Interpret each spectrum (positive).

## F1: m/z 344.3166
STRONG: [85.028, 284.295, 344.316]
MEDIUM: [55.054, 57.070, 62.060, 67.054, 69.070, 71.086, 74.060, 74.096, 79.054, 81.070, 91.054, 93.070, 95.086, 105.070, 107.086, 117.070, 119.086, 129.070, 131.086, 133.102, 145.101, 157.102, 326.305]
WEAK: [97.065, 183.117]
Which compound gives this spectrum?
Likely formula C20H41NO3 ([M+H]+, ion C20H42NO3+). Elutes at 6.7 min.
Peak assignments: 55.054 = C4H7+ | 57.070 = C4H9+ | 62.060 = C2H8NO+ | 67.054 = C5H7+ | 69.070 = C5H9+ | 71.086 = C5H11+ | 74.060 = C3H8NO+ | 74.096 = C4H12N+ | 79.054 = C6H7+ | 81.070 = C6H9+ | 85.028 = C4H5O2+ | 91.054 = C7H7+ | 93.070 = C7H9+ | 95.086 = C7H11+ | 97.065 = C6H9O+ | 105.070 = C8H9+ | 107.086 = C8H11+ | 117.070 = C9H9+ | 119.086 = C9H11+ | 131.086 = C10H11+ | 133.102 = C10H13+ | 145.101 = C11H13+ | 284.295 = C18H38NO+ | 326.305 = C20H40NO2+ | 344.316 = precursor

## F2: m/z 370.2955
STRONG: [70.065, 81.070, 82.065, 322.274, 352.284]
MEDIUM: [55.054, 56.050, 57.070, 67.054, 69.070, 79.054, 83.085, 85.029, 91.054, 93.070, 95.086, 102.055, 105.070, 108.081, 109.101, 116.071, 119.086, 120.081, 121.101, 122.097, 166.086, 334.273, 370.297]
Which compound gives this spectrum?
Ion formula C21H40NO4+; adduct and structure open. Elutes at 6.7 min.
Peak assignments: 55.054 = C4H7+ | 56.050 = C3H6N+ | 57.070 = C4H9+ | 67.054 = C5H7+ | 69.070 = C5H9+ | 70.065 = C4H8N+ | 79.054 = C6H7+ | 81.070 = C6H9+ | 82.065 = C5H8N+ | 83.085 = C6H11+ | 85.029 = C4H5O2+ | 91.054 = C7H7+ | 93.070 = C7H9+ | 95.086 = C7H11+ | 102.055 = C4H8NO2+ | 105.070 = C8H9+ | 108.081 = C7H10N+ | 109.101 = C8H13+ | 116.071 = C5H10NO2+ | 119.086 = C9H11+ | 120.081 = C8H10N+ | 121.101 = C9H13+ | 122.097 = C8H12N+ | 166.086 = C9H12NO2+ | 322.274 = C20H36NO2+ | 352.284 = C21H38NO3+ | 370.297 = precursor

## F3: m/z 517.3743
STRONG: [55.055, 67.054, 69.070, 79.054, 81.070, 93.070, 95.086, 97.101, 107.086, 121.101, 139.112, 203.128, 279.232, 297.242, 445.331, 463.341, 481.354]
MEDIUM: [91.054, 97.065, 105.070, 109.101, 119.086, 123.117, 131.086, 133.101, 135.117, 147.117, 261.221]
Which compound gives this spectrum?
Likely formula C28H52O8 ([M+H]+, ion C28H53O8+). Likely class: Fatty Acyls. Elutes at 6.8 min.
Peak assignments: 55.055 = C4H7+ | 67.054 = C5H7+ | 69.070 = C5H9+ | 79.054 = C6H7+ | 81.070 = C6H9+ | 91.054 = C7H7+ | 93.070 = C7H9+ | 95.086 = C7H11+ | 97.065 = C6H9O+ | 97.101 = C7H13+ | 105.070 = C8H9+ | 107.086 = C8H11+ | 109.101 = C8H13+ | 119.086 = C9H11+ | 121.101 = C9H13+ | 123.117 = C9H15+ | 131.086 = C10H11+ | 133.101 = C10H13+ | 135.117 = C10H15+ | 139.112 = C9H15O+ | 147.117 = C11H15+ | 203.128 = C10H19O4+ | 261.221 = C18H29O+ | 279.232 = C18H31O2+ | 297.242 = C18H33O3+ | 445.331 = C28H45O4+ | 463.341 = C28H47O5+ | 481.354 = C28H49O6+

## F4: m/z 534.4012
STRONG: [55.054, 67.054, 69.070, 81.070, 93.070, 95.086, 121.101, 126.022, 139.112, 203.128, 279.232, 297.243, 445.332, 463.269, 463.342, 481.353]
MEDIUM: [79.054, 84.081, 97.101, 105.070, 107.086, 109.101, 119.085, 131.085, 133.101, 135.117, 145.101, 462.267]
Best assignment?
Likely formula C28H52O8 ([M+NH4]+, ion C28H56NO8+). Likely class: Fatty Acyls. Elutes at 6.8 min.
Peak assignments: 55.054 = C4H7+ | 67.054 = C5H7+ | 69.070 = C5H9+ | 79.054 = C6H7+ | 81.070 = C6H9+ | 93.070 = C7H9+ | 95.086 = C7H11+ | 97.101 = C7H13+ | 105.070 = C8H9+ | 107.086 = C8H11+ | 109.101 = C8H13+ | 119.085 = C9H11+ | 121.101 = C9H13+ | 131.085 = C10H11+ | 133.101 = C10H13+ | 135.117 = C10H15+ | 139.112 = C9H15O+ | 145.101 = C11H13+ | 203.128 = C10H19O4+ | 279.232 = C18H31O2+ | 297.243 = C18H33O3+ | 445.332 = C28H45O4+ | 463.342 = C28H47O5+ | 481.353 = C28H49O6+

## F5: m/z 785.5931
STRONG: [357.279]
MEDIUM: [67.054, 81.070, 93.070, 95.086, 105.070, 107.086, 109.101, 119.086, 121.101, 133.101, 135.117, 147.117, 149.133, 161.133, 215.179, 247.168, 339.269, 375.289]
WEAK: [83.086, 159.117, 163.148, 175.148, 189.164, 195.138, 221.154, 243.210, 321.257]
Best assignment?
Ion formula C48H81O8+; adduct and structure open. Likely class: Steroids and steroid derivatives. Elutes at 6.8 min.
Peak assignments: 67.054 = C5H7+ | 81.070 = C6H9+ | 93.070 = C7H9+ | 95.086 = C7H11+ | 105.070 = C8H9+ | 107.086 = C8H11+ | 109.101 = C8H13+ | 119.086 = C9H11+ | 121.101 = C9H13+ | 133.101 = C10H13+ | 135.117 = C10H15+ | 147.117 = C11H15+ | 149.133 = C11H17+ | 159.117 = C12H15+ | 161.133 = C12H17+ | 163.148 = C12H19+ | 175.148 = C13H19+ | 189.164 = C14H21+ | 195.138 = C12H19O2+ | 215.179 = C16H23+ | 321.257 = C24H33+ | 339.269 = C24H35O+ | 357.279 = C24H37O2+ | 375.289 = C24H39O3+
Structure candidates for C24H40O4 [2M+H]+, most likely first: Deoxycholic acid, CC(CCC(=O)O)C1CCC2C3CCC4CC(O)CCC4(C)C3CC(O)C12C, p=0.30 | ChenoDeoxyCholic acid, CC(CCC(=O)O)C1CCC2C3C(O)CC4CC(O)CCC4(C)C3CCC12C, p=0.04 | something else, p=0.66

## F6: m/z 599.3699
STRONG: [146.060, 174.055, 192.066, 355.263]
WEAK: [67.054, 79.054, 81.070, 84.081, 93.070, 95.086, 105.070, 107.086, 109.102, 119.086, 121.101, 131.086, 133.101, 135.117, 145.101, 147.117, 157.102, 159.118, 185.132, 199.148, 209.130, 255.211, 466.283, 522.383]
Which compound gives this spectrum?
Likely formula C34H47NO7 ([M+NH4]+, ion C34H51N2O7+). Likely class: Steroids and steroid derivatives. Elutes at 6.8 min.
Peak assignments: 119.086 = C9H11+ | 146.060 = C9H8NO+ | 147.117 = C11H15+ | 174.055 = C10H8NO2+ | 192.066 = C10H10NO3+ | 355.263 = C24H35O2+
Structure candidates for C34H47NO7 [M+NH4]+, most likely first: CC(CCC(=O)O)C1CCC2C3C(O)CC4CC(OC(=O)CC5C(=O)Nc6ccccc65)CCC4(C)C3CC(O)C12C (in silico), p=0.15 | something else, p=0.85

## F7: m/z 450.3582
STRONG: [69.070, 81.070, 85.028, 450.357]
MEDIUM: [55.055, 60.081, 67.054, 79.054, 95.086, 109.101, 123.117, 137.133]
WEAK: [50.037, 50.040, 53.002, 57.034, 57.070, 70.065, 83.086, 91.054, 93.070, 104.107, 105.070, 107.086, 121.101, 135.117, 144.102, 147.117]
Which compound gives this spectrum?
Ion formula C27H48NO4+; adduct and structure open. Elutes at 6.8 min.
Peak assignments: 55.055 = C4H7+ | 60.081 = C3H10N+ | 67.054 = C5H7+ | 69.070 = C5H9+ | 79.054 = C6H7+ | 81.070 = C6H9+ | 83.086 = C6H11+ | 85.028 = C4H5O2+ | 93.070 = C7H9+ | 95.086 = C7H11+ | 104.107 = C5H14NO+ | 107.086 = C8H11+ | 109.101 = C8H13+ | 121.101 = C9H13+ | 123.117 = C9H15+ | 137.133 = C10H17+ | 144.102 = C7H14NO2+ | 450.357 = precursor

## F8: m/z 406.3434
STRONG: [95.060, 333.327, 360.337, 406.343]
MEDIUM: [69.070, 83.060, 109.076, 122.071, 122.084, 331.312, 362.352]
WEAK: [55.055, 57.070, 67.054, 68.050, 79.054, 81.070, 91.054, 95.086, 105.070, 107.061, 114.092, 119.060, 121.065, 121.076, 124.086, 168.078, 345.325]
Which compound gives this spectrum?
Likely formula C24H43N3O2 ([M+H]+, ion C24H44N3O2+). Likely class: Carboxylic acids and derivatives. Elutes at 6.8 min.
Peak assignments: 55.055 = C4H7+ | 57.070 = C4H9+ | 67.054 = C5H7+ | 68.050 = C4H6N+ | 69.070 = C5H9+ | 79.054 = C6H7+ | 81.070 = C6H9+ | 83.060 = C4H7N2+ | 91.054 = C7H7+ | 95.060 = C5H7N2+ | 95.086 = C7H11+ | 105.070 = C8H9+ | 107.061 = C6H7N2+ | 109.076 = C6H9N2+ | 114.092 = C6H12NO+ | 119.060 = C7H7N2+ | 121.065 = C8H9O+ | 121.076 = C7H9N2+ | 122.071 = C6H8N3+ | 122.084 = C7H10N2+• | 124.086 = C6H10N3+ | 168.078 = C7H10N3O2+ | 331.312 = C22H39N2+ | 333.327 = C22H41N2+ | 360.337 = C23H42N3+ | 362.352 = C23H44N3+ | 406.343 = precursor
Structure candidates for C24H43N3O2 [M+H]+, most likely first: CCCCCCCCCCCCCCCCCC1NC(C(=O)O)Cc2[nH]cnc21 (in silico), p=0.17 | something else, p=0.83

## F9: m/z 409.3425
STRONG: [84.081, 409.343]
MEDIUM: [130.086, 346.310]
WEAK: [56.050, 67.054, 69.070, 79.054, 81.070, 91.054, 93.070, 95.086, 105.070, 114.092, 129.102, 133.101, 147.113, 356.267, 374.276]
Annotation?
Likely formula C24H44N2O3 ([M+H]+, ion C24H45N2O3+). Likely class: Carboxylic acids and derivatives. Elutes at 6.8 min.
Peak assignments: 84.081 = C5H10N+ | 130.086 = C6H12NO2+ | 346.310 = C23H40NO+ | 409.343 = precursor

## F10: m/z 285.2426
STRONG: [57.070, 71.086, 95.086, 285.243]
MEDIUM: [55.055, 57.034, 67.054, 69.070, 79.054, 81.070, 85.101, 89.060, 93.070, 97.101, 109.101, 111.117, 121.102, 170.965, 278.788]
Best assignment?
Ion formula C17H33O3+; adduct and structure open. Likely class: Glycerolipids. Elutes at 6.8 min.
Peak assignments: 55.055 = C4H7+ | 57.034 = C3H5O+ | 57.070 = C4H9+ | 67.054 = C5H7+ | 69.070 = C5H9+ | 71.086 = C5H11+ | 79.054 = C6H7+ | 81.070 = C6H9+ | 85.101 = C6H13+ | 93.070 = C7H9+ | 95.086 = C7H11+ | 97.101 = C7H13+ | 109.101 = C8H13+ | 111.117 = C8H15+ | 121.102 = C9H13+ | 285.243 = precursor

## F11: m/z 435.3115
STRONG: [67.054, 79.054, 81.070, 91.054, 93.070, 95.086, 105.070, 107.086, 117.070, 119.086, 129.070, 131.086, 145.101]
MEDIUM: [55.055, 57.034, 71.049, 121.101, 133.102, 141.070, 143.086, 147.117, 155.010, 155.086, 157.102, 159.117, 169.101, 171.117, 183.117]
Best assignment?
Best ion formula, uncertain: C26H43O5+. Elutes at 6.8 min.
Peak assignments: 55.055 = C4H7+ | 57.034 = C3H5O+ | 67.054 = C5H7+ | 71.049 = C4H7O+ | 79.054 = C6H7+ | 81.070 = C6H9+ | 91.054 = C7H7+ | 93.070 = C7H9+ | 95.086 = C7H11+ | 105.070 = C8H9+ | 107.086 = C8H11+ | 117.070 = C9H9+ | 119.086 = C9H11+ | 121.101 = C9H13+ | 129.070 = C10H9+ | 131.086 = C10H11+ | 133.102 = C10H13+ | 141.070 = C11H9+ | 143.086 = C11H11+ | 145.101 = C11H13+ | 147.117 = C11H15+ | 155.086 = C12H11+ | 157.102 = C12H13+ | 159.117 = C12H15+ | 169.101 = C13H13+ | 171.117 = C13H15+ | 183.117 = C14H15+

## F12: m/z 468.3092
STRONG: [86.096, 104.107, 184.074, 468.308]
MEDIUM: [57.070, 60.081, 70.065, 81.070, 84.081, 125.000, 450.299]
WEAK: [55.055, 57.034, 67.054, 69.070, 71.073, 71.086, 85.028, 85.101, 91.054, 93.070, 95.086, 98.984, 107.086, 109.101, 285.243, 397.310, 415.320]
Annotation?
Level 3: LPC 14:0 | C22H46NO7P | [M+H]+. Elutes at 6.8 min.
Peak assignments: 57.070 = C4H9+ | 60.081 = C3H10N+ | 70.065 = C4H8N+ | 81.070 = C6H9+ | 84.081 = C5H10N+ | 86.096 = C5H12N+ | 95.086 = C7H11+ | 104.107 = C5H14NO+ | 125.000 = C2H6O4P+ | 184.074 = C5H15NO4P+ | 450.299 = C22H45NO6P+ | 468.308 = precursor

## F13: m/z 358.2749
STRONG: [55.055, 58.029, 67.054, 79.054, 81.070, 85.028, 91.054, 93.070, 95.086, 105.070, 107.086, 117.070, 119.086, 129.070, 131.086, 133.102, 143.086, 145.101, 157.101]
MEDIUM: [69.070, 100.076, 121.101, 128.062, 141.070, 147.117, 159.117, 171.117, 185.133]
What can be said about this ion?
Likely formula C23H35NO2 ([M+H]+, ion C23H36NO2+). Elutes at 6.8 min.
Peak assignments: 55.055 = C4H7+ | 58.029 = C2H4NO+ | 67.054 = C5H7+ | 69.070 = C5H9+ | 79.054 = C6H7+ | 81.070 = C6H9+ | 85.028 = C4H5O2+ | 91.054 = C7H7+ | 93.070 = C7H9+ | 95.086 = C7H11+ | 100.076 = C5H10NO+ | 105.070 = C8H9+ | 107.086 = C8H11+ | 117.070 = C9H9+ | 119.086 = C9H11+ | 121.101 = C9H13+ | 128.062 = C10H8+• | 129.070 = C10H9+ | 131.086 = C10H11+ | 133.102 = C10H13+ | 141.070 = C11H9+ | 143.086 = C11H11+ | 145.101 = C11H13+ | 147.117 = C11H15+ | 157.101 = C12H13+ | 159.117 = C12H15+ | 171.117 = C13H15+ | 185.133 = C14H17+

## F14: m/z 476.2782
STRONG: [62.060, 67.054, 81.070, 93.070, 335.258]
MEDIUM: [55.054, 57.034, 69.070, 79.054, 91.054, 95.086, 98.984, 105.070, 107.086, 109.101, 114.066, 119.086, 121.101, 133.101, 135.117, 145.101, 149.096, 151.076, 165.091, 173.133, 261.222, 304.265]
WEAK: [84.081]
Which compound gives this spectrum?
Lipid: LPE 18:3 (C23H42NO7P, [M+H]+). Elutes at 6.9 min.
Peak assignments: 55.054 = C4H7+ | 57.034 = C3H5O+ | 62.060 = C2H8NO+ | 67.054 = C5H7+ | 69.070 = C5H9+ | 79.054 = C6H7+ | 81.070 = C6H9+ | 84.081 = C5H10N+ | 91.054 = C7H7+ | 93.070 = C7H9+ | 95.086 = C7H11+ | 98.984 = H4O4P+ | 105.070 = C8H9+ | 107.086 = C8H11+ | 109.101 = C8H13+ | 119.086 = C9H11+ | 121.101 = C9H13+ | 133.101 = C10H13+ | 135.117 = C10H15+ | 145.101 = C11H13+ | 149.096 = C10H13O+ | 151.076 = C9H11O2+ | 165.091 = C10H13O2+ | 173.133 = C13H17+ | 261.222 = C18H29O+ | 304.265 = C20H34NO+ | 335.258 = C21H35O3+

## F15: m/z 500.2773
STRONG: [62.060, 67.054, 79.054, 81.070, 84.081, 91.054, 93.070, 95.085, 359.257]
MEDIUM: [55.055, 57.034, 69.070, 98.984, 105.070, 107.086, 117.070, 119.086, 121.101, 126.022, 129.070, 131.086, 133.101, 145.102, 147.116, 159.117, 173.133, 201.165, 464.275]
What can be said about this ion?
LPE 20:5, C25H42NO7P, [M+H]+; lysophosphatidylethanolamine by its class-specific fragments. Elutes at 6.9 min.
Peak assignments: 55.055 = C4H7+ | 57.034 = C3H5O+ | 62.060 = C2H8NO+ | 67.054 = C5H7+ | 69.070 = C5H9+ | 79.054 = C6H7+ | 81.070 = C6H9+ | 84.081 = C5H10N+ | 91.054 = C7H7+ | 93.070 = C7H9+ | 95.085 = C7H11+ | 98.984 = H4O4P+ | 105.070 = C8H9+ | 107.086 = C8H11+ | 117.070 = C9H9+ | 119.086 = C9H11+ | 121.101 = C9H13+ | 129.070 = C10H9+ | 131.086 = C10H11+ | 133.101 = C10H13+ | 145.102 = C11H13+ | 147.116 = C11H15+ | 159.117 = C12H15+ | 173.133 = C13H17+ | 359.257 = C23H35O3+

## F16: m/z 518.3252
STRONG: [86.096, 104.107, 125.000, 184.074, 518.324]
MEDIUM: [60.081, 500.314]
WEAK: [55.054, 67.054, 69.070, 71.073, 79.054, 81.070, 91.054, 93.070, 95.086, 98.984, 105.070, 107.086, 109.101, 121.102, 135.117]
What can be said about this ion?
[M+H]+ of LPC 18:3, C26H48NO7P (rule-based lipid annotation). Elutes at 6.9 min.
Peak assignments: 60.081 = C3H10N+ | 86.096 = C5H12N+ | 104.107 = C5H14NO+ | 125.000 = C2H6O4P+ | 184.074 = C5H15NO4P+ | 500.314 = C26H47NO6P+ | 518.324 = precursor

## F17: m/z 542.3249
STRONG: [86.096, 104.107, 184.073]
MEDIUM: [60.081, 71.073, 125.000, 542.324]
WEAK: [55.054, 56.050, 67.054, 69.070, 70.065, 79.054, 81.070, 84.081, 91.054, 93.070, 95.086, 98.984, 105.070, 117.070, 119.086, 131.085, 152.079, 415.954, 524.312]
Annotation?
lysophosphatidylcholine; LPC 20:5; C28H48NO7P; [M+H]+. Elutes at 6.9 min.
Peak assignments: 60.081 = C3H10N+ | 86.096 = C5H12N+ | 98.984 = H4O4P+ | 104.107 = C5H14NO+ | 125.000 = C2H6O4P+ | 184.073 = C5H15NO4P+ | 524.312 = C28H47NO6P+ | 542.324 = precursor

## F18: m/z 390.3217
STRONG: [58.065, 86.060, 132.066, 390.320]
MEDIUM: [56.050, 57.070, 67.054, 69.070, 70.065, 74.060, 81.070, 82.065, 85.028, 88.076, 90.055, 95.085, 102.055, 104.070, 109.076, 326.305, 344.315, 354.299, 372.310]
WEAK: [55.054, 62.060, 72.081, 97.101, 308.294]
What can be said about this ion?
Likely formula C21H43NO5 ([M+H]+, ion C21H44NO5+). Elutes at 6.9 min.
Peak assignments: 55.054 = C4H7+ | 56.050 = C3H6N+ | 57.070 = C4H9+ | 58.065 = C3H8N+ | 62.060 = C2H8NO+ | 67.054 = C5H7+ | 69.070 = C5H9+ | 70.065 = C4H8N+ | 72.081 = C4H10N+ | 74.060 = C3H8NO+ | 81.070 = C6H9+ | 82.065 = C5H8N+ | 85.028 = C4H5O2+ | 86.060 = C4H8NO+ | 88.076 = C4H10NO+ | 90.055 = C3H8NO2+ | 95.085 = C7H11+ | 97.101 = C7H13+ | 102.055 = C4H8NO2+ | 104.070 = C4H10NO2+ | 132.066 = C5H10NO3+ | 308.294 = C20H38NO+ | 326.305 = C20H40NO2+ | 354.299 = C21H40NO3+ | 372.310 = C21H42NO4+ | 390.320 = precursor

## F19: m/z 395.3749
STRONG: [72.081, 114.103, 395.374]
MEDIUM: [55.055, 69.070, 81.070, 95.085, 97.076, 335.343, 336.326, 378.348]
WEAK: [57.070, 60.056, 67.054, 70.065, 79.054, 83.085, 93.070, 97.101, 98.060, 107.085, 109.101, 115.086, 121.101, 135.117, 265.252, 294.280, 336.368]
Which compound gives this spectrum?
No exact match. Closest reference: a known compound, CCCCCCCCCCCCCC(=O)NCCCCN=C(N)N ([M+H]+ 341.3275), shifted by +54.0470 (+C4H6). That gives C23H46N4O ([M+H]+). The link is tentative. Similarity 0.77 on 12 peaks. Elutes at 6.9 min.
Peak assignments: 57.070 = C4H9+ | 72.081 = C4H10N+ | 81.070 = C6H9+ | 95.085 = C7H11+ | 97.076 = C5H9N2+ | 109.101 = C8H13+ | 114.103 = C5H12N3+ | 115.086 = C5H11N2O+ | 135.117 = C10H15+ | 265.252 = C18H33O+ | 335.343 = C22H43N2+ | 336.326 = C22H42NO+ | 378.348 = C23H44N3O+ | 395.374 = precursor

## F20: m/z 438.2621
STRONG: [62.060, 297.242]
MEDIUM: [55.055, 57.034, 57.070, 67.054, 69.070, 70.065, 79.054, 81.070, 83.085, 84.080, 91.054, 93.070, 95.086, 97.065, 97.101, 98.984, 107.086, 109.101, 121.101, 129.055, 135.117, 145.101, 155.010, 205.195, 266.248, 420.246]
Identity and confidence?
[M+H]+ of LPE 15:1, C20H40NO7P (rule-based lipid annotation). Elutes at 6.9 min.
Peak assignments: 55.055 = C4H7+ | 57.034 = C3H5O+ | 57.070 = C4H9+ | 62.060 = C2H8NO+ | 67.054 = C5H7+ | 69.070 = C5H9+ | 70.065 = C4H8N+ | 79.054 = C6H7+ | 81.070 = C6H9+ | 83.085 = C6H11+ | 84.080 = C5H10N+ | 91.054 = C7H7+ | 93.070 = C7H9+ | 95.086 = C7H11+ | 97.065 = C6H9O+ | 97.101 = C7H13+ | 98.984 = H4O4P+ | 107.086 = C8H11+ | 109.101 = C8H13+ | 121.101 = C9H13+ | 129.055 = C6H9O3+ | 135.117 = C10H15+ | 145.101 = C11H13+ | 155.010 = C3H8O5P+ | 205.195 = C15H25+ | 266.248 = C17H32NO+ | 297.242 = C18H33O3+

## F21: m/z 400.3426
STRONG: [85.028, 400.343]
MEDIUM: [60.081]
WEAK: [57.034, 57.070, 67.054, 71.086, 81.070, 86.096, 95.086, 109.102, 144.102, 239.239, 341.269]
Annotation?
Ion formula C23H46NO4+; adduct and structure open. Likely class: Fatty Acyls. Elutes at 6.9 min.
Peak assignments: 60.081 = C3H10N+ | 85.028 = C4H5O2+ | 400.343 = precursor

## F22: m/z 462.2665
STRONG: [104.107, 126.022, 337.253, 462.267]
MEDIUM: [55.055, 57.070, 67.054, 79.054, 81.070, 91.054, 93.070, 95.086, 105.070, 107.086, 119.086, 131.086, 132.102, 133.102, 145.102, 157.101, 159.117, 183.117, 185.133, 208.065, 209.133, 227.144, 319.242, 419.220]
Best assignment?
Best ion formula, uncertain: C26H40NO4S+. May be an in-source fragment. Elutes at 7.0 min.
Peak assignments: 55.055 = C4H7+ | 57.070 = C4H9+ | 67.054 = C5H7+ | 79.054 = C6H7+ | 81.070 = C6H9+ | 91.054 = C7H7+ | 93.070 = C7H9+ | 95.086 = C7H11+ | 104.107 = C5H14NO+ | 105.070 = C8H9+ | 107.086 = C8H11+ | 119.086 = C9H11+ | 126.022 = C2H8NO3S+ | 131.086 = C10H11+ | 132.102 = C6H14NO2+ | 133.102 = C10H13+ | 145.102 = C11H13+ | 157.101 = C12H13+ | 159.117 = C12H15+ | 183.117 = C14H15+ | 185.133 = C14H17+ | 208.065 = C7H14NO4S+ | 209.133 = C16H17+ | 227.144 = C16H19O+ | 319.242 = C24H31+ | 337.253 = C24H33O+ | 462.267 = precursor

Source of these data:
Sample origin: Mus musculus
Mass spectrometer: Q Exactive
Method: Q Exactive
Material: feces
Strain: C57BL/6J
Title: Hyperglycemic Gut Antibiotic Resilience
Keywords: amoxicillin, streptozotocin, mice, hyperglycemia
